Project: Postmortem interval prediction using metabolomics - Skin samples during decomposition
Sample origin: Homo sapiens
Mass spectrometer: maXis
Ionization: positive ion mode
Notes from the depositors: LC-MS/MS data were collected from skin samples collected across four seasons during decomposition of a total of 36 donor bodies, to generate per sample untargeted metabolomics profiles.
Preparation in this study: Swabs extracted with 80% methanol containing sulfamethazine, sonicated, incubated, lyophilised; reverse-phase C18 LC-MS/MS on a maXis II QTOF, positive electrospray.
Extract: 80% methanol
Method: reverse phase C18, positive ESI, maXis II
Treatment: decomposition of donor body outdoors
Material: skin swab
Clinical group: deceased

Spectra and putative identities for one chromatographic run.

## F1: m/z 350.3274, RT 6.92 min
strong (>30%): 151.0971 [C6H15O4+] 333.3006 [C19H41O4+]
medium (5-30%): 89.0606 133.0859 151.0638 152.0717 333.2235 334.3068
weak (<5%): 107.0742 135.1151 143.0476 155.0682 163.1111 171.1811 183.1942 183.2168 205.1994 235.1502 245.2253 265.2782 275.2342 327.2132 335.2009 348.2514
-> C19H44NO4+; most likely C19H40O4 as [M+NH4]+. No structure assigned. Class: Organooxygen compounds.
Ranked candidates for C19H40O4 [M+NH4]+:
- 50% 2-[2-(2-tridecoxyethoxy)ethoxy]ethanol, CCCCCCCCCCCCCOCCOCCOCCO
- 8% 2-[2-[2-(11-methyldodecoxy)ethoxy]ethoxy]ethanol, CC(C)CCCCCCCCCCOCCOCCOCCO
- 42% none of these

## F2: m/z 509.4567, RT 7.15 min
strong (>30%): 237.2232 [C16H29O+] 255.2336 [C16H31O2+]
medium (5-30%): 107.0876 109.1042 111.1176 [C8H15+] 123.1169 [C9H15+] 149.1349 153.1182 167.1443 [C11H19O+] 171.1357 199.1683 [C12H23O2+] 219.2115 [C16H27+] 237.1718 238.2266 255.1829 256.2453 473.4328 [C32H57O2+] 491.4418 [C32H59O3+]
weak (<5%): 97.0614 114.1359 125.0918 157.1186 163.1492 [C12H19+] 171.1776 220.2017 474.4429 492.4321 507.3326
-> Composition C32H61O4+; not identified further.

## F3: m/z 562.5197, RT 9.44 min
strong (>30%): 262.2513 [C18H32N+] 264.2381 264.2683 [C18H34N+] 544.5090 [C36H66NO2+]
medium (5-30%): 91.0527 [C7H7+] 227.1982 [C14H27O2+] 252.2657 253.2778 263.2610 265.2102 265.2693 280.2372 280.2703 282.2794 [C18H36NO+] 526.4792 526.5182 527.4435 544.3495 544.3927 545.5129 546.5025 546.5332 559.1266
weak (<5%): 250.2556 [C17H32N+] 271.2520 281.2580 544.3149 546.3565
-> Lipid: Cer 36:3;O2 (C36H67NO3, [M+H]+).

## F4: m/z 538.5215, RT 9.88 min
strong (>30%): 264.2686 [C18H34N+] 520.5135 [C34H66NO2+]
medium (5-30%): 252.2701 [C17H34N+] 265.2738 282.2809 [C18H36NO+] 283.2798 502.4740 503.4615 521.5165 538.5287
weak (<5%): 128.0454 211.2202 226.1484 231.0150 232.0854 237.2397 253.2052 253.2755 256.1951 257.2334 337.1086 355.0316 476.3197 520.3945 521.3889 522.4332
-> C34H67NO3, [M+H]+: Cer 18:1;O2/16:0 or an isomer (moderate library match). Double-bond positions are not determined.
